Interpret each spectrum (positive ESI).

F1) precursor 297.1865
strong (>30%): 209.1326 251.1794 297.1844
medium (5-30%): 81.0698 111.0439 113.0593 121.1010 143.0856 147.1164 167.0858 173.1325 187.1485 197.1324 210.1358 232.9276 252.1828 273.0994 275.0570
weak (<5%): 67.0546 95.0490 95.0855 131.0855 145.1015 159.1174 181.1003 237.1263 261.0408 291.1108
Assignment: Composition C20H25O2+; not identified further. Confidence 0.99. Retention 215 s.
Annotated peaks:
- m/z 81.0698 C6H9+
- m/z 111.0439 C6H7O2+ (loss of C14H18)
- m/z 113.0593 C6H9O2+ (loss of C14H16)
- m/z 143.0856 C11H11+ (loss of C9H14O2)
- m/z 147.1164 C11H15+ (loss of C9H10O2)
- m/z 167.0858 C13H11+ (loss of C7H14O2)
- m/z 173.1325 C13H17+ (loss of C7H8O2)
- m/z 187.1485 C14H19+ (loss of C6H6O2)
- m/z 197.1324 C15H17+ (loss of C5H8O2)
- m/z 209.1326 C16H17+ (loss of C4H8O2)
- m/z 251.1794 C19H23+ (loss of CH2O2)
- m/z 297.1844 C20H25O2+ precursor
Structure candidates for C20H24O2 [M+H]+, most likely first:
- CC(C)c1ccc2c(c1)CCC1C3=C(CCC21C)C(=O)OC3, p=0.29
- other, p=0.71

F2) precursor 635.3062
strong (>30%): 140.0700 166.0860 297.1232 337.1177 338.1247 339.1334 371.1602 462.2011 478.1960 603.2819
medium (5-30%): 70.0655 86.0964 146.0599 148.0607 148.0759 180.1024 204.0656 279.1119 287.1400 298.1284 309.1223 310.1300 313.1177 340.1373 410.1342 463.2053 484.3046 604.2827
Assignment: Likely formula C34H42N4O8 ([M+H]+, ion C34H43N4O8+). Class: Tetrapyrroles and derivatives. Confidence 0.90. Retention 205 s.
Annotated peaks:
- m/z 70.0655 C4H8N+
- m/z 86.0964 C5H12N+
- m/z 140.0700 C7H10NO2+
- m/z 146.0599 C9H8NO+
- m/z 148.0607 C5H10NO4+
- m/z 148.0759 C9H10NO+
- m/z 166.0860 C9H12NO2+
- m/z 180.1024 C10H14NO2+
- m/z 204.0656 C11H10NO3+
- m/z 279.1119 C17H15N2O2+
- m/z 287.1400 C16H19N2O3+
- m/z 297.1232 C17H17N2O3+
- m/z 309.1223 C18H17N2O3+
- m/z 310.1300 C15H20NO6+
- m/z 313.1177 C17H17N2O4+
- m/z 337.1177 C19H17N2O4+
- m/z 338.1247 C16H20NO7+
- m/z 339.1334 C19H19N2O4+
- m/z 371.1602 C20H23N2O5+
- m/z 410.1342 C21H20N3O6+
- m/z 462.2011 C26H28N3O5+ (loss of C8H15NO3)
- m/z 478.1960 C26H28N3O6+ (loss of C8H15NO2)
- m/z 603.2819 C33H39N4O7+ (loss of CH4O)
Structure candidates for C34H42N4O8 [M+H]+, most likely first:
- CCC1=C(C)C(Cc2[nH]c(C3c4[nH]c(CC5NC(=O)C(C)=C5CCO)c(C)c4C(=O)C3C(=O)OC)c(CCC(=O)O)c2C)NC1=O (in silico), p=0.12
- other, p=0.88

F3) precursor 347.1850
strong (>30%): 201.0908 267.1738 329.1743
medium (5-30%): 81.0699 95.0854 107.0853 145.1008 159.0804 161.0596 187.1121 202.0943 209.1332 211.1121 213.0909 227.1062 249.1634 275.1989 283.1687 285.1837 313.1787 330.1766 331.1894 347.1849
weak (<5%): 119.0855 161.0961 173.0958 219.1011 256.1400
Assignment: Composition C20H27O5+; not identified further. Confidence 1.00. Retention 206 s.
Annotated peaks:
- m/z 81.0699 C6H9+
- m/z 95.0854 C7H11+
- m/z 107.0853 C8H11+
- m/z 119.0855 C9H11+
- m/z 145.1008 C11H13+
- m/z 159.0804 C11H11O+ (loss of C9H16O4)
- m/z 161.0596 C10H9O2+ (loss of C10H18O3)
- m/z 161.0961 C11H13O+ (loss of C9H14O4)
- m/z 173.0958 C12H13O+ (loss of C8H14O4)
- m/z 187.1121 C13H15O+ (loss of C7H12O4)
- m/z 201.0908 C13H13O2+ (loss of C7H14O3)
- m/z 209.1332 C16H17+ (loss of C4H10O5)
- m/z 211.1121 C15H15O+ (loss of C5H12O4)
- m/z 213.0909 C14H13O2+ (loss of C6H14O3)
- m/z 219.1011 C13H15O3+ (loss of C7H12O2)
- m/z 227.1062 C15H15O2+ (loss of C5H12O3)
- m/z 249.1634 C19H21+ (loss of CH6O5)
- m/z 267.1738 C19H23O+ (loss of CH4O4)
- m/z 283.1687 C19H23O2+ (loss of CH2O2 + H2O)
- m/z 285.1837 C19H25O2+ (loss of CH2O3)
- m/z 329.1743 C20H25O4+ (loss of H2O)
- m/z 347.1849 C20H27O5+ precursor

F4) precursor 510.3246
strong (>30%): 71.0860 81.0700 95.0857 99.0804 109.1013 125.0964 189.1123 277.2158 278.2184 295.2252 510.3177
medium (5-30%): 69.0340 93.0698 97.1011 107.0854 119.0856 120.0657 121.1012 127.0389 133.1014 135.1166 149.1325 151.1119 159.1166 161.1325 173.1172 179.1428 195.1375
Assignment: Composition C24H48NO10+; not identified further. Confidence 0.90. Retention 210 s.
Annotated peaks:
- m/z 69.0340 C4H5O+
- m/z 71.0860 C5H11+
- m/z 81.0700 C6H9+
- m/z 93.0698 C7H9+
- m/z 95.0857 C7H11+
- m/z 97.1011 C7H13+
- m/z 99.0804 C6H11O+
- m/z 107.0854 C8H11+
- m/z 109.1013 C8H13+
- m/z 119.0856 C9H11+
- m/z 125.0964 C8H13O+
- m/z 127.0389 C6H7O3+
- m/z 133.1014 C10H13+
- m/z 135.1166 C10H15+
- m/z 149.1325 C11H17+
- m/z 151.1119 C10H15O+
- m/z 159.1166 C12H15+
- m/z 161.1325 C12H17+
- m/z 173.1172 C9H17O3+
- m/z 179.1428 C12H19O+
- m/z 189.1123 C9H17O4+
- m/z 195.1375 C12H19O2+
- m/z 277.2158 C18H29O2+

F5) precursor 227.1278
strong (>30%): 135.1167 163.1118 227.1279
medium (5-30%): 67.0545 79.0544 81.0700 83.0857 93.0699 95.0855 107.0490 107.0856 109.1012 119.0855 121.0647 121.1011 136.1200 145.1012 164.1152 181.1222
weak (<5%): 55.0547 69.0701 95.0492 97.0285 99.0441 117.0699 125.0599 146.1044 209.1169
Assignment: Likely formula C12H18O4 ([M+H]+, ion C12H19O4+). Confidence 0.92. Retention 203 s.
Annotated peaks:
- m/z 55.0547 C4H7+ (loss of C8H12O4)
- m/z 67.0545 C5H7+ (loss of C7H12O4)
- m/z 69.0701 C5H9+ (loss of C7H10O4)
- m/z 79.0544 C6H7+ (loss of C6H12O4)
- m/z 81.0700 C6H9+ (loss of C6H10O4)
- m/z 83.0857 C6H11+ (loss of C6H8O4)
- m/z 93.0699 C7H9+ (loss of C5H10O4)
- m/z 95.0855 C7H11+ (loss of C5H8O4)
- m/z 99.0441 C5H7O2+ (loss of C7H12O2)
- m/z 107.0490 C7H7O+ (loss of C5H12O3)
- m/z 107.0856 C8H11+ (loss of C4H8O4)
- m/z 109.1012 C8H13+ (loss of C4H6O4)
- m/z 117.0699 C9H9+ (loss of C3H10O4)
- m/z 119.0855 C9H11+ (loss of C3H8O4)
- m/z 121.0647 C8H9O+ (loss of C4H10O3)
- m/z 135.1167 C10H15+ (loss of C2H4O4)
- m/z 145.1012 C11H13+ (loss of CH6O4)
- m/z 163.1118 C11H15O+ (loss of CH2O2 + H2O)
- m/z 181.1222 C11H17O2+ (loss of CH2O2)
- m/z 209.1169 C12H17O3+ (loss of H2O)
- m/z 227.1279 C12H19O4+ precursor

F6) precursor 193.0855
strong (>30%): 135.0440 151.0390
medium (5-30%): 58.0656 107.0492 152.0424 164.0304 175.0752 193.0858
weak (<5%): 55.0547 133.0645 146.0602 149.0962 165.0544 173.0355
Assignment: Composition C11H13O3+; not identified further. Confidence 1.00. Retention 202 s.
Annotated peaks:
- m/z 107.0492 C7H7O+ (loss of C4H6O2)
- m/z 133.0645 C9H9O+ (loss of C2H4O2)
- m/z 135.0440 C8H7O2+ (loss of C3H6O)
- m/z 149.0962 C10H13O+ (loss of CO2)
- m/z 151.0390 C8H7O3+ (loss of C3H6)
- m/z 175.0752 C11H11O2+ (loss of H2O)
- m/z 193.0858 C11H13O3+ precursor

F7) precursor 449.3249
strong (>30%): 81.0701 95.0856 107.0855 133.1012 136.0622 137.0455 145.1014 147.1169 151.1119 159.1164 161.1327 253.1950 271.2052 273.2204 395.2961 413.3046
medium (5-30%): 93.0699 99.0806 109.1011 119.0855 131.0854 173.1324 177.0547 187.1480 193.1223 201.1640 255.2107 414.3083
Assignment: Formula only (level 4): ion C27H45O5+; adduct uncertain. Retention 214 s.
Annotated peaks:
- m/z 81.0701 C6H9+
- m/z 93.0699 C7H9+
- m/z 95.0856 C7H11+
- m/z 99.0806 C6H11O+
- m/z 107.0855 C8H11+
- m/z 109.1011 C8H13+
- m/z 119.0855 C9H11+
- m/z 131.0854 C10H11+
- m/z 133.1012 C10H13+
- m/z 145.1014 C11H13+
- m/z 147.1169 C11H15+
- m/z 151.1119 C10H15O+
- m/z 159.1164 C12H15+
- m/z 161.1327 C12H17+
- m/z 173.1324 C13H17+
- m/z 177.0547 C10H9O3+
- m/z 187.1480 C14H19+
- m/z 193.1223 C12H17O2+
- m/z 201.1640 C15H21+
- m/z 255.2107 C19H27+ (loss of C8H18O5)
- m/z 271.2052 C19H27O+ (loss of C8H18O4)
- m/z 273.2204 C19H29O+ (loss of C8H16O4)
- m/z 395.2961 C27H39O2+ (loss of 3 H2O)
- m/z 413.3046 C27H41O3+ (loss of 2 H2O)

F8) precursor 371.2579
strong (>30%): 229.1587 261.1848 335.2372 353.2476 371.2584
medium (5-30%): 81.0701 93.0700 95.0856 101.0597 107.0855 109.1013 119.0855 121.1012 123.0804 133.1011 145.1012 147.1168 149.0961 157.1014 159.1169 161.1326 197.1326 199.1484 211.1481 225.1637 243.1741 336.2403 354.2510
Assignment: Composition C24H35O3+; not identified further. Class: Steroids and steroid derivatives. Confidence 1.00. Retention 216 s.
Annotated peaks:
- m/z 81.0701 C6H9+
- m/z 93.0700 C7H9+
- m/z 95.0856 C7H11+
- m/z 101.0597 C5H9O2+
- m/z 107.0855 C8H11+
- m/z 109.1013 C8H13+
- m/z 119.0855 C9H11+
- m/z 123.0804 C8H11O+
- m/z 133.1011 C10H13+
- m/z 145.1012 C11H13+
- m/z 147.1168 C11H15+
- m/z 149.0961 C10H13O+
- m/z 157.1014 C12H13+
- m/z 159.1169 C12H15+
- m/z 161.1326 C12H17+
- m/z 197.1326 C15H17+ (loss of C9H18O3)
- m/z 199.1484 C15H19+ (loss of C9H16O3)
- m/z 211.1481 C16H19+ (loss of C8H16O3)
- m/z 225.1637 C17H21+ (loss of C7H14O3)
- m/z 229.1587 C16H21O+ (loss of C8H14O2)
- m/z 243.1741 C17H23O+ (loss of C7H12O2)
- m/z 261.1848 C17H25O2+ (loss of C7H10O)
- m/z 335.2372 C24H31O+ (loss of 2 H2O)
- m/z 353.2476 C24H33O2+ (loss of H2O)
- m/z 371.2584 C24H35O3+ precursor

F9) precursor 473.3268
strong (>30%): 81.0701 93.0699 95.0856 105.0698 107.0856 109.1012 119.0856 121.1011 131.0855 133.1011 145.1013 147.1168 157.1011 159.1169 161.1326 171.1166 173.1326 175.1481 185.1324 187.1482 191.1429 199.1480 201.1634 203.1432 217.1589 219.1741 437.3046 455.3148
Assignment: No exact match. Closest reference: Asiatic Acid, CC1CCC2(C(=O)O)CCC3(C)C(=CCC4C5(C)CC(O)C(O)C(C)(CO)C5CCC43C)C2C1C ([M+H-H2O]+ 471.3469), shifted by +1.9793 (+O -CH2). Ion formula C29H45O5+. The scaffold is a hypothesis. Retention 207 s.
Annotated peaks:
- m/z 81.0701 C6H9+
- m/z 93.0699 C7H9+
- m/z 95.0856 C7H11+
- m/z 105.0698 C8H9+
- m/z 107.0856 C8H11+
- m/z 109.1012 C8H13+
- m/z 119.0856 C9H11+
- m/z 131.0855 C10H11+
- m/z 133.1011 C10H13+
- m/z 145.1013 C11H13+
- m/z 147.1168 C11H15+
- m/z 157.1011 C12H13+
- m/z 159.1169 C12H15+
- m/z 161.1326 C12H17+
- m/z 171.1166 C13H15+
- m/z 173.1326 C13H17+
- m/z 175.1481 C13H19+
- m/z 187.1482 C14H19+
- m/z 191.1429 C13H19O+
- m/z 199.1480 C15H19+
- m/z 201.1634 C15H21+
- m/z 203.1432 C14H19O+
- m/z 217.1589 C15H21O+
- m/z 219.1741 C15H23O+
- m/z 437.3046 C29H41O3+ (loss of 2 H2O)
- m/z 455.3148 C29H43O4+ (loss of H2O)

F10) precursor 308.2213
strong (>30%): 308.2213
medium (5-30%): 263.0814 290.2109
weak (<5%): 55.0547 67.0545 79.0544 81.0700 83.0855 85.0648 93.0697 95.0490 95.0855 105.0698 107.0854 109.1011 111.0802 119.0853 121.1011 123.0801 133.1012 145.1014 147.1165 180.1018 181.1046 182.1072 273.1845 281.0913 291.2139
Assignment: Composition C18H30NO3+; not identified further. Confidence 0.99. Retention 203 s.
Annotated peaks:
- m/z 55.0547 C4H7+
- m/z 67.0545 C5H7+
- m/z 79.0544 C6H7+
- m/z 81.0700 C6H9+
- m/z 83.0855 C6H11+
- m/z 85.0648 C5H9O+
- m/z 93.0697 C7H9+
- m/z 95.0490 C6H7O+
- m/z 95.0855 C7H11+
- m/z 105.0698 C8H9+
- m/z 107.0854 C8H11+
- m/z 109.1011 C8H13+ (loss of C10H17NO3)
- m/z 111.0802 C7H11O+ (loss of C11H19NO2)
- m/z 119.0853 C9H11+ (loss of C9H19NO3)
- m/z 123.0801 C8H11O+ (loss of C10H19NO2)
- m/z 133.1012 C10H13+ (loss of C8H17NO3)
- m/z 145.1014 C11H13+ (loss of C7H17NO3)
- m/z 147.1165 C11H15+ (loss of C7H15NO3)
- m/z 180.1018 C10H14NO2+ (loss of C8H16O)
- m/z 273.1845 C18H25O2+ (loss of H2O + NH3)
- m/z 290.2109 C18H28NO2+ (loss of H2O)
- m/z 308.2213 C18H30NO3+ precursor

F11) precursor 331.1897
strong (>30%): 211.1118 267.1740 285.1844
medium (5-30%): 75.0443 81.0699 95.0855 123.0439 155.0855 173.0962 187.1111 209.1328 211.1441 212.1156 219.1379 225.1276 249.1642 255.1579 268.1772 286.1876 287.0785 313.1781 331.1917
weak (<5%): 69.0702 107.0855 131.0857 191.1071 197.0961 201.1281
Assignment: Composition C20H27O4+; not identified further. Class: Prenol lipids. Confidence 1.00. Retention 197 s.
Annotated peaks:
- m/z 69.0702 C5H9+
- m/z 75.0443 C3H7O2+
- m/z 81.0699 C6H9+
- m/z 95.0855 C7H11+
- m/z 107.0855 C8H11+
- m/z 123.0439 C7H7O2+
- m/z 131.0857 C10H11+
- m/z 155.0855 C12H11+ (loss of C8H16O4)
- m/z 173.0962 C12H13O+ (loss of C8H14O3)
- m/z 187.1111 C13H15O+ (loss of C7H12O3)
- m/z 191.1071 C12H15O2+ (loss of C8H12O2)
- m/z 197.0961 C14H13O+ (loss of C6H14O3)
- m/z 201.1281 C14H17O+ (loss of C6H10O3)
- m/z 209.1328 C16H17+ (loss of C4H10O4)
- m/z 211.1118 C15H15O+ (loss of C5H12O3)
- m/z 219.1379 C14H19O2+ (loss of C6H8O2)
- m/z 225.1276 C16H17O+ (loss of C4H10O3)
- m/z 249.1642 C19H21+ (loss of CH6O4)
- m/z 255.1579 C14H23O4+ (loss of C6H4)
- m/z 267.1740 C19H23O+ (loss of CH2O2 + H2O)
- m/z 285.1844 C19H25O2+ (loss of CH2O2)
- m/z 331.1917 C20H27O4+ precursor

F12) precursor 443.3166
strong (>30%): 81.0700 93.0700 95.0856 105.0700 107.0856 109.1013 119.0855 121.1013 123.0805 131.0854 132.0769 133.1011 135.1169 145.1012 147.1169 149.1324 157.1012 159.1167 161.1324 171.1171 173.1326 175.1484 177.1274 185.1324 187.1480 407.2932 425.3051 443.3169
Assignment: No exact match. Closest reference: 9-acetyl-17-hydroxy-10,14-dimethyl-20-oxahexacyclo[11.9.0.0<2,10>.0<4,9>.0<14, 19>.0<19,21>]docosane, CC(=O)C12CCCCC1CC1C3CC4OC45CC(O)CCC5(C)C3CCC12C ([M+H]+ 387.2894), shifted by +56.0262 (+C3H4O). So [M+H]+ of C28H42O4. The formula is firmer than the structure. Retention 216 s.
Annotated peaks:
- m/z 81.0700 C6H9+
- m/z 93.0700 C7H9+
- m/z 95.0856 C7H11+
- m/z 105.0700 C8H9+
- m/z 107.0856 C8H11+
- m/z 109.1013 C8H13+
- m/z 119.0855 C9H11+
- m/z 123.0805 C8H11O+
- m/z 131.0854 C10H11+
- m/z 133.1011 C10H13+
- m/z 135.1169 C10H15+
- m/z 145.1012 C11H13+
- m/z 147.1169 C11H15+
- m/z 149.1324 C11H17+
- m/z 157.1012 C12H13+
- m/z 159.1167 C12H15+
- m/z 161.1324 C12H17+
- m/z 171.1171 C13H15+
- m/z 173.1326 C13H17+
- m/z 175.1484 C13H19+
- m/z 177.1274 C12H17O+
- m/z 185.1324 C14H17+
- m/z 187.1480 C14H19+
- m/z 407.2932 C28H39O2+ (loss of 2 H2O)
- m/z 425.3051 C28H41O3+ (loss of H2O)
- m/z 443.3169 C28H43O4+ precursor

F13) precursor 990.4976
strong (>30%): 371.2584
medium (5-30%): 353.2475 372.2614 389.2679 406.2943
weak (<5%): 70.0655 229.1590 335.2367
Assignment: No annotation. Retention 215 s.

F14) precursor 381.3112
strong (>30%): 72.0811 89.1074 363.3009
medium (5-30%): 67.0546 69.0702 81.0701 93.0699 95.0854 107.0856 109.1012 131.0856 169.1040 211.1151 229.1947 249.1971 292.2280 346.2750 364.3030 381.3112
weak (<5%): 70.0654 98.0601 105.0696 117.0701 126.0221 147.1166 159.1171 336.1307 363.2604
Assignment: Likely formula C22H40N2O3 ([M+H]+, ion C22H41N2O3+). Confidence 0.80. Retention 215 s.
Annotated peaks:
- m/z 67.0546 C5H7+
- m/z 69.0702 C5H9+
- m/z 70.0654 C4H8N+
- m/z 72.0811 C4H10N+
- m/z 81.0701 C6H9+
- m/z 89.1074 C4H13N2+
- m/z 93.0699 C7H9+
- m/z 95.0854 C7H11+
- m/z 98.0601 C5H8NO+
- m/z 105.0696 C8H9+
- m/z 107.0856 C8H11+
- m/z 109.1012 C8H13+
- m/z 117.0701 C9H9+
- m/z 131.0856 C10H11+
- m/z 147.1166 C11H15+
- m/z 159.1171 C12H15+
- m/z 249.1971 C15H25N2O+ (loss of C7H16O2)
- m/z 292.2280 C18H30NO2+ (loss of C4H11NO)
- m/z 346.2750 C22H36NO2+ (loss of H2O + NH3)
- m/z 363.3009 C22H39N2O2+ (loss of H2O)
- m/z 381.3112 C22H41N2O3+ precursor
Structure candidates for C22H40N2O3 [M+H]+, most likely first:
- CCCCCC(O)C=CC1CCC(=O)C1CCCCC(=O)NCCCCN (in silico), p=0.11
- other, p=0.89

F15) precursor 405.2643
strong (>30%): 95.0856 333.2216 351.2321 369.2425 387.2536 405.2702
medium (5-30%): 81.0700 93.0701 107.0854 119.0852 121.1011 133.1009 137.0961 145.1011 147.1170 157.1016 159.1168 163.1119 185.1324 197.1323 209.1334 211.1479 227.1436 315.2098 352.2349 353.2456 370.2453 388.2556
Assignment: Composition C24H37O5+; not identified further. Class: Steroids and steroid derivatives. Confidence 1.00. Retention 210 s.
Annotated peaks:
- m/z 81.0700 C6H9+
- m/z 93.0701 C7H9+
- m/z 95.0856 C7H11+
- m/z 107.0854 C8H11+
- m/z 119.0852 C9H11+
- m/z 133.1009 C10H13+
- m/z 137.0961 C9H13O+
- m/z 145.1011 C11H13+
- m/z 147.1170 C11H15+
- m/z 157.1016 C12H13+
- m/z 159.1168 C12H15+
- m/z 163.1119 C11H15O+
- m/z 185.1324 C14H17+
- m/z 197.1323 C15H17+
- m/z 209.1334 C16H17+ (loss of C8H20O5)
- m/z 211.1479 C16H19+ (loss of C8H18O5)
- m/z 227.1436 C16H19O+ (loss of C8H18O4)
- m/z 315.2098 C24H27+ (loss of H10O5)
- m/z 333.2216 C24H29O+ (loss of H8O4)
- m/z 351.2321 C24H31O2+ (loss of 3 H2O)
- m/z 369.2425 C24H33O3+ (loss of 2 H2O)
- m/z 387.2536 C24H35O4+ (loss of H2O)

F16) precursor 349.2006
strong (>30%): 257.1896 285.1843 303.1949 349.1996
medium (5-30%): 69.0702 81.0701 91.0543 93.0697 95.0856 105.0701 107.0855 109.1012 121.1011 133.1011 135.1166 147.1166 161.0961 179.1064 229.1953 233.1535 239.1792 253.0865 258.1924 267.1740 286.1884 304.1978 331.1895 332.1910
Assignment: Likely formula C20H28O5 ([M+H]+, ion C20H29O5+). Confidence 0.95. Retention 201 s.
Annotated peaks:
- m/z 69.0702 C5H9+
- m/z 81.0701 C6H9+
- m/z 91.0543 C7H7+
- m/z 93.0697 C7H9+
- m/z 95.0856 C7H11+
- m/z 105.0701 C8H9+
- m/z 107.0855 C8H11+
- m/z 109.1012 C8H13+
- m/z 133.1011 C10H13+
- m/z 135.1166 C10H15+
- m/z 147.1166 C11H15+
- m/z 161.0961 C11H13O+ (loss of C9H16O4)
- m/z 179.1064 C11H15O2+ (loss of C9H14O3)
- m/z 229.1953 C17H25+ (loss of C3H4O5)
- m/z 233.1535 C15H21O2+ (loss of C5H8O3)
- m/z 239.1792 C18H23+ (loss of C2H6O5)
- m/z 257.1896 C18H25O+ (loss of C2H4O4)
- m/z 267.1740 C19H23O+ (loss of CH6O4)
- m/z 285.1843 C19H25O2+ (loss of CH2O2 + H2O)
- m/z 303.1949 C19H27O3+ (loss of CH2O2)
- m/z 331.1895 C20H27O4+ (loss of H2O)
- m/z 349.1996 C20H29O5+ precursor
Structure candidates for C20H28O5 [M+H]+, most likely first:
- Gibberellin A53, C=C1CC23CC1(O)CCC2C1(C)CCCC(C)(C(=O)O)C1C3C(=O)O, p=0.09
- C=C1CC23CC1CCC2C1(CO)CCCC(C)(C(=O)O)C1C3C(=O)O, p=0.07
- C=C1CC2(C=O)CC1CCC2C1(C)CCCC(C)(C(=O)O)C1C(=O)O, p=0.03
- other, p=0.81

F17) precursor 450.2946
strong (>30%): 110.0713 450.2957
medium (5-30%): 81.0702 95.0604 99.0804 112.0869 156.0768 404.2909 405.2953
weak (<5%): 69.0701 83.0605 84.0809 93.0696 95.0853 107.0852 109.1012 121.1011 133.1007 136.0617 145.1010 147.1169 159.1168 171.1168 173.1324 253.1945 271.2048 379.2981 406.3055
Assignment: Level 3: related to the [M+H]+ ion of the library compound, CC12CCC(O)CC1CCC1C2C(O)CC2(C)C1CCC2(O)C(CO)NC(Cc1cnc[nH]1)C(=O)O, with -C3H4O (-56.0262 Da). Formula C24H39N3O5, [M+H]+. The link is tentative. Retention 200 s.
Annotated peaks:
- m/z 81.0702 C6H9+
- m/z 83.0605 C4H7N2+
- m/z 93.0696 C7H9+
- m/z 95.0604 C5H7N2+
- m/z 95.0853 C7H11+
- m/z 107.0852 C8H11+
- m/z 109.1012 C8H13+
- m/z 110.0713 C5H8N3+
- m/z 112.0869 C5H10N3+
- m/z 133.1007 C10H13+
- m/z 145.1010 C11H13+
- m/z 147.1169 C11H15+
- m/z 156.0768 C6H10N3O2+
- m/z 159.1168 C12H15+
- m/z 171.1168 C13H15+
- m/z 173.1324 C13H17+
- m/z 253.1945 C19H25+ (loss of C5H15N3O5)
- m/z 404.2909 C23H38N3O3+ (loss of CH2O2)
- m/z 406.3055 C23H40N3O3+ (loss of CO2)
- m/z 450.2957 C24H40N3O5+ precursor

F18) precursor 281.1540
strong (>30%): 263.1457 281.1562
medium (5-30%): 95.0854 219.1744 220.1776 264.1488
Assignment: Not annotated. Retention 213 s.

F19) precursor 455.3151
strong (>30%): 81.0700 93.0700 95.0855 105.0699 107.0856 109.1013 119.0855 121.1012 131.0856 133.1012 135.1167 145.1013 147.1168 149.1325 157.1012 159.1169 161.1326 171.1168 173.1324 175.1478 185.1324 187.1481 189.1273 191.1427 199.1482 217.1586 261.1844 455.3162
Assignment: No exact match. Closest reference: Asiatic Acid, CC1CCC2(C(=O)O)CCC3(C)C(=CCC4C5(C)CC(O)C(O)C(C)(CO)C5CCC43C)C2C1C ([M+H-H2O]+ 471.3469), shifted by -16.0313 (-CH4). That gives C29H43O4+. The scaffold is a hypothesis. Retention 207 s.
Annotated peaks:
- m/z 81.0700 C6H9+
- m/z 93.0700 C7H9+
- m/z 95.0855 C7H11+
- m/z 105.0699 C8H9+
- m/z 107.0856 C8H11+
- m/z 109.1013 C8H13+
- m/z 119.0855 C9H11+
- m/z 131.0856 C10H11+
- m/z 133.1012 C10H13+
- m/z 135.1167 C10H15+
- m/z 145.1013 C11H13+
- m/z 147.1168 C11H15+
- m/z 149.1325 C11H17+
- m/z 157.1012 C12H13+
- m/z 159.1169 C12H15+
- m/z 161.1326 C12H17+
- m/z 171.1168 C13H15+
- m/z 173.1324 C13H17+
- m/z 175.1478 C13H19+
- m/z 185.1324 C14H17+
- m/z 187.1481 C14H19+
- m/z 189.1273 C13H17O+
- m/z 191.1427 C13H19O+
- m/z 199.1482 C15H19+
- m/z 261.1844 C17H25O2+ (loss of C12H18O2)
- m/z 455.3162 C29H43O4+ precursor

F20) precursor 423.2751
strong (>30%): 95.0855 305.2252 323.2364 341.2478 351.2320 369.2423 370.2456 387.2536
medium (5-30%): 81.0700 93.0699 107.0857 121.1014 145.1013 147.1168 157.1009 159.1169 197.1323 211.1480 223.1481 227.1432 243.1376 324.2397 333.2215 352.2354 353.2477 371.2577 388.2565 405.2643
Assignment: Likely formula C24H38O6 ([M+H]+, ion C24H39O6+). Class: Steroids and steroid derivatives. Confidence 0.99. Retention 196 s.
Annotated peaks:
- m/z 81.0700 C6H9+
- m/z 93.0699 C7H9+
- m/z 95.0855 C7H11+
- m/z 107.0857 C8H11+
- m/z 145.1013 C11H13+
- m/z 147.1168 C11H15+
- m/z 157.1009 C12H13+
- m/z 159.1169 C12H15+
- m/z 197.1323 C15H17+
- m/z 211.1480 C16H19+
- m/z 223.1481 C17H19+
- m/z 227.1432 C16H19O+ (loss of C8H20O5)
- m/z 305.2252 C23H29+ (loss of CH10O6)
- m/z 323.2364 C23H31O+ (loss of CH8O5)
- m/z 333.2215 C24H29O+ (loss of H10O5)
- m/z 341.2478 C23H33O2+ (loss of CH6O4)
- m/z 351.2320 C24H31O2+ (loss of H8O4)
- m/z 369.2423 C24H33O3+ (loss of 3 H2O)
- m/z 387.2536 C24H35O4+ (loss of 2 H2O)
- m/z 405.2643 C24H37O5+ (loss of H2O)
Structure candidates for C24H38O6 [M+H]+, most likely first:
- CC(CCC(=O)O)C1CCC2C3C(=O)C(O)C4CC(O)CCC4(C)C3CC(O)C12C, p=0.09
- CC(CCC(=O)O)C1CCC2C3C(O)CC4CC(O)CCC4(C)C3C(=O)C(O)C12C, p=0.08
- other, p=0.83

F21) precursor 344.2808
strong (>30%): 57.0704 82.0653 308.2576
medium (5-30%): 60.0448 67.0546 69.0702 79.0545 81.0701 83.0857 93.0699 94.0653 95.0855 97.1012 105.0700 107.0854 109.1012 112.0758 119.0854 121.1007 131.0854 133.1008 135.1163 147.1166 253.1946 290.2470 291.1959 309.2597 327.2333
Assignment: Composition C19H38NO4+; not identified further. Confidence 0.99. Retention 200 s.
Annotated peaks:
- m/z 57.0704 C4H9+
- m/z 60.0448 C2H6NO+
- m/z 67.0546 C5H7+
- m/z 69.0702 C5H9+
- m/z 79.0545 C6H7+
- m/z 81.0701 C6H9+
- m/z 82.0653 C5H8N+
- m/z 83.0857 C6H11+
- m/z 93.0699 C7H9+
- m/z 94.0653 C6H8N+
- m/z 95.0855 C7H11+
- m/z 97.1012 C7H13+
- m/z 105.0700 C8H9+
- m/z 107.0854 C8H11+
- m/z 109.1012 C8H13+
- m/z 112.0758 C6H10NO+
- m/z 119.0854 C9H11+
- m/z 131.0854 C10H11+
- m/z 133.1008 C10H13+
- m/z 135.1163 C10H15+
- m/z 147.1166 C11H15+ (loss of C8H23NO4)
- m/z 290.2470 C19H32NO+ (loss of 3 H2O)
- m/z 308.2576 C19H34NO2+ (loss of 2 H2O)

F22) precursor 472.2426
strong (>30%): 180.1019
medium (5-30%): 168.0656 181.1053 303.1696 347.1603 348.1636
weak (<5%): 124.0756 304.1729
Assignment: Unassigned. Retention 195 s.

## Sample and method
Organism: Mus musculus
Instrument: Q Exactive
Study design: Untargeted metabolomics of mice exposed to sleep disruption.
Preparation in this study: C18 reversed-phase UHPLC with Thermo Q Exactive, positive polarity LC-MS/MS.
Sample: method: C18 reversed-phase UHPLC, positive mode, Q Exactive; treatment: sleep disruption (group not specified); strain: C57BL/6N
Study: ONR MouseStudy
